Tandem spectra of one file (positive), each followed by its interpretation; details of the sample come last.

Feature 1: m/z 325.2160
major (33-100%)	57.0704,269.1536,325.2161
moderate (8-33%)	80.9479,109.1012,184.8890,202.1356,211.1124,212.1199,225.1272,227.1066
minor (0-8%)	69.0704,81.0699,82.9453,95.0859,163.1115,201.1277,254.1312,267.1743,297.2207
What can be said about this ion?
Composition C22H29O2+; not identified further. Estimated probability 1.00. tR 5.6 min.
Peaks:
m/z 57.0704 C4H9+
m/z 69.0704 C5H9+
m/z 109.1012 C8H13+
m/z 163.1115 C11H15O+
m/z 202.1356 C14H18O+•
m/z 211.1124 C15H15O+
m/z 212.1199 C15H16O+•
m/z 225.1272 C16H17O+
m/z 227.1066 C15H15O2+ (C7H14 lost)
m/z 267.1743 C19H23O+ (C3H6O lost)
m/z 269.1536 C18H21O2+ (C4H8 lost)
m/z 297.2207 C21H29O+ (CO lost)
m/z 325.2161 precursor

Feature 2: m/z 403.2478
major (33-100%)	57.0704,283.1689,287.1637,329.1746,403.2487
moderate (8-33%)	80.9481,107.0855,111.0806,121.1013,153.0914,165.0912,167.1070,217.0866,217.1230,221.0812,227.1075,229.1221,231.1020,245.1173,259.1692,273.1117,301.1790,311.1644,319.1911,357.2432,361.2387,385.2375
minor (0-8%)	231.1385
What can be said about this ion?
Composition C24H35O5+; not identified further. Estimated probability 1.00. tR 5.4 min.
Peaks:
m/z 57.0704 C4H9+
m/z 107.0855 C8H11+
m/z 111.0806 C7H11O+
m/z 121.1013 C9H13+
m/z 153.0914 C9H13O2+
m/z 165.0912 C10H13O2+
m/z 167.1070 C10H15O2+
m/z 217.0866 C13H13O3+
m/z 217.1230 C14H17O2+
m/z 221.0812 C12H13O4+
m/z 227.1075 C15H15O2+
m/z 229.1221 C15H17O2+
m/z 231.1020 C14H15O3+
m/z 231.1385 C15H19O2+
m/z 245.1173 C15H17O3+
m/z 259.1692 C17H23O2+
m/z 273.1117 C16H17O4+
m/z 283.1689 C19H23O2+
m/z 287.1637 C18H23O3+
m/z 301.1790 C19H25O3+
m/z 319.1911 C19H27O4+ (C5H8O lost)
m/z 329.1746 C20H25O4+ (C4H10O lost)
m/z 357.2432 C23H33O3+ (CH2O2 lost)
m/z 361.2387 C22H33O4+ (C2H2O lost)
m/z 385.2375 C24H33O4+ (H2O lost)
m/z 403.2487 precursor

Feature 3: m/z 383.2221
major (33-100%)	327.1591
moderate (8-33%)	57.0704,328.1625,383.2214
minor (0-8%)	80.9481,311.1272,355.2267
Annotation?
Ion formula probably C24H31O4+. Estimated probability 0.69. tR 5.3 min.
Peaks:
m/z 57.0704 C4H9+
m/z 311.1272 C19H19O4+ (C5H12 lost)
m/z 327.1591 C20H23O4+ (C4H8 lost)
m/z 355.2267 C23H31O3+ (CO lost)
m/z 383.2214 precursor

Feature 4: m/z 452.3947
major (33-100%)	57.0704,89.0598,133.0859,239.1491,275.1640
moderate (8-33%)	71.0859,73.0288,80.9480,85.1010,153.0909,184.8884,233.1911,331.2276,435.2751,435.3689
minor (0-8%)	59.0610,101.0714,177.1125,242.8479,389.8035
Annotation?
Ion C24H54NO6+, likely [M+NH4]+ of C24H50O6; structure open. Likely class: Organooxygen compounds. Estimated probability 0.91. tR 5.5 min.
Ranked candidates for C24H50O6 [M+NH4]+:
CCCCCCCCCCCCCCOCCOCCOCCOCCOCCO, p=54%
none of these, p=46%
Peaks:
m/z 57.0704 C4H9+
m/z 71.0859 C5H11+
m/z 73.0288 C3H5O2+
m/z 85.1010 C6H13+
m/z 153.0909 C9H13O2+
m/z 233.1911 C16H25O+
m/z 239.1491 C10H23O6+
m/z 435.3689 C24H51O6+ (NH3 lost)

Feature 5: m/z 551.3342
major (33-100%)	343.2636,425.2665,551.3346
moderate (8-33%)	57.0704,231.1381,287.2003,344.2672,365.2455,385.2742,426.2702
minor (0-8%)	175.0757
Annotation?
Ion C32H48NaO6+, likely [M+Na]+ of C32H48O6; structure open. Estimated probability 0.96. tR 5.6 min.
Peaks:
m/z 57.0704 C4H9+
m/z 175.0757 C11H11O2+
m/z 231.1381 C15H19O2+
m/z 287.2003 C19H27O2+
m/z 343.2636 C23H35O2+
m/z 365.2455 C23H34NaO2+
m/z 385.2742 C25H37O3+
m/z 425.2665 C25H38NaO4+
m/z 551.3346 precursor

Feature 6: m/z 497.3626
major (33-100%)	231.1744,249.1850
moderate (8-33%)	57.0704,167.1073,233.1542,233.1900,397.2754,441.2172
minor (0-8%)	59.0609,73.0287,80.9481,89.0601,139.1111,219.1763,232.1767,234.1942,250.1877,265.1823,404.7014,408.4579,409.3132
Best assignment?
Composition C32H49O4+; not identified further. Estimated probability 0.94. tR 5.6 min.
Peaks:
m/z 57.0704 C4H9+
m/z 73.0287 C3H5O2+
m/z 139.1111 C9H15O+
m/z 167.1073 C10H15O2+
m/z 231.1744 C16H23O+
m/z 233.1542 C15H21O2+
m/z 233.1900 C16H25O+
m/z 249.1850 C16H25O2+
m/z 397.2754 C26H37O3+

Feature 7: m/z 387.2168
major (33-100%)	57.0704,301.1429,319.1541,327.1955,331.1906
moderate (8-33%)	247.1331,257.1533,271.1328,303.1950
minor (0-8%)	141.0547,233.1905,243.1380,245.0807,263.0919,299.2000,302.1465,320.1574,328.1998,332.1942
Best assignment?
Ion C23H31O5+, likely [M+H]+ of C23H30O5; structure open. Estimated probability 0.95. tR 5.3 min.
Peaks:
m/z 57.0704 C4H9+
m/z 141.0547 C7H9O3+
m/z 245.0807 C14H13O4+
m/z 247.1331 C15H19O3+
m/z 257.1533 C17H21O2+
m/z 271.1328 C17H19O3+
m/z 299.2000 C20H27O2+ (C3H4O3 lost)
m/z 301.1429 C18H21O4+ (C5H10O lost)
m/z 303.1950 C19H27O3+ (C4H4O2 lost)
m/z 319.1541 C18H23O5+ (C5H8 lost)
m/z 327.1955 C21H27O3+ (C2H4O2 lost)
m/z 331.1906 C20H27O4+ (C3H4O lost)

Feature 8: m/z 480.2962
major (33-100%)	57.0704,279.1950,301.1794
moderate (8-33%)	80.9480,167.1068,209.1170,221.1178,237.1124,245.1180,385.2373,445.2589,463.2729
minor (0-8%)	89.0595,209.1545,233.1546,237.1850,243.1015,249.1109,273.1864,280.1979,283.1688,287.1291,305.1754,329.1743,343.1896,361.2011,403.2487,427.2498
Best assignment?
Ion C26H42NO7+, likely [M+NH4]+ of C26H38O7; structure open. Estimated probability 0.99. tR 5.4 min.
Peaks:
m/z 57.0704 C4H9+
m/z 167.1068 C10H15O2+
m/z 209.1170 C12H17O3+
m/z 209.1545 C13H21O2+
m/z 221.1178 C13H17O3+
m/z 233.1546 C15H21O2+
m/z 237.1124 C13H17O4+
m/z 237.1850 C15H25O2+
m/z 245.1180 C15H17O3+
m/z 273.1864 C18H25O2+
m/z 279.1950 C17H27O3+
m/z 301.1794 C19H25O3+
m/z 305.1754 C18H25O4+
m/z 361.2011 C21H29O5+
m/z 385.2373 C24H33O4+ (C2H9NO3 lost)
m/z 403.2487 C24H35O5+ (C2H7NO2 lost)
m/z 427.2498 C26H35O5+ (2 H2O + NH3 lost)
m/z 445.2589 C26H37O6+ (H2O + NH3 lost)

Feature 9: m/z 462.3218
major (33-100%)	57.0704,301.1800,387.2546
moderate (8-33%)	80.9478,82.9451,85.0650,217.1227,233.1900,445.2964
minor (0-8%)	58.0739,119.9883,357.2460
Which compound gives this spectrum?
Composition C27H44NO5+; not identified further. Estimated probability 0.97. tR 5.5 min.
Peaks:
m/z 57.0704 C4H9+
m/z 85.0650 C5H9O+
m/z 217.1227 C14H17O2+
m/z 233.1900 C16H25O+
m/z 301.1800 C19H25O3+
m/z 387.2546 C24H35O4+ (C3H9NO lost)
m/z 445.2964 C27H41O5+ (NH3 lost)

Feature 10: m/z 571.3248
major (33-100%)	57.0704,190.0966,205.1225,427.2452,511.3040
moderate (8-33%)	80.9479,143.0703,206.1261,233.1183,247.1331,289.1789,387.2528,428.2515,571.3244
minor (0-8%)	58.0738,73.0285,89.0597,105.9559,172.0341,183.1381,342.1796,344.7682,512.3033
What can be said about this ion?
Ion C31H48NaO8+, likely [M+Na]+ of C31H48O8; structure open. Estimated probability 0.93. tR 5.5 min.
Peaks:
m/z 57.0704 C4H9+
m/z 73.0285 C3H5O2+
m/z 143.0703 C7H11O3+
m/z 183.1381 C11H19O2+
m/z 205.1225 C13H17O2+
m/z 233.1183 C14H17O3+
m/z 247.1331 C15H19O3+
m/z 427.2452 C24H36NaO5+
m/z 511.3040 C29H44NaO6+ (C2H4O2 lost)
m/z 571.3244 precursor

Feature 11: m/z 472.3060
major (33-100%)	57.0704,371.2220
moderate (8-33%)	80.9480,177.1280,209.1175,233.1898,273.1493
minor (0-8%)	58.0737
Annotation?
Ion C28H42NO5+, likely [M+NH4]+ of C28H38O5; structure open. Estimated probability 0.94. tR 5.5 min.
Peaks:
m/z 57.0704 C4H9+
m/z 177.1280 C12H17O+
m/z 209.1175 C12H17O3+
m/z 233.1898 C16H25O+
m/z 273.1493 C17H21O3+
m/z 371.2220 C23H31O4+

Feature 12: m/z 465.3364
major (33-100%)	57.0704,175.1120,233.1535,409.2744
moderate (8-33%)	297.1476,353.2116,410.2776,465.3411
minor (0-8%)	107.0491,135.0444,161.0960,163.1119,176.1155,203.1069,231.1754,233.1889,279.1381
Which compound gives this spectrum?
Ion C31H45O3+, likely [M+H]+ of C31H44O3; structure open. Estimated probability 0.90. tR 5.3 min.
Peaks:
m/z 57.0704 C4H9+
m/z 107.0491 C7H7O+
m/z 135.0444 C8H7O2+
m/z 161.0960 C11H13O+
m/z 163.1119 C11H15O+
m/z 175.1120 C12H15O+
m/z 203.1069 C13H15O2+
m/z 233.1535 C15H21O2+
m/z 297.1476 C19H21O3+
m/z 353.2116 C23H29O3+
m/z 409.2744 C27H37O3+ (C4H8 lost)
m/z 465.3411 precursor

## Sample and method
Source given for the study: environmental samples
MS platform: Q Exactive
Study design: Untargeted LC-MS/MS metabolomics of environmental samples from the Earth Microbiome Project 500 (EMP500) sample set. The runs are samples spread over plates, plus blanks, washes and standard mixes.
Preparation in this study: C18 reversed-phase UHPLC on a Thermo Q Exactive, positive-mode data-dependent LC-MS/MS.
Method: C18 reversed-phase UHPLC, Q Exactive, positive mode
Project: EMP 500 Metabolomics
Keywords: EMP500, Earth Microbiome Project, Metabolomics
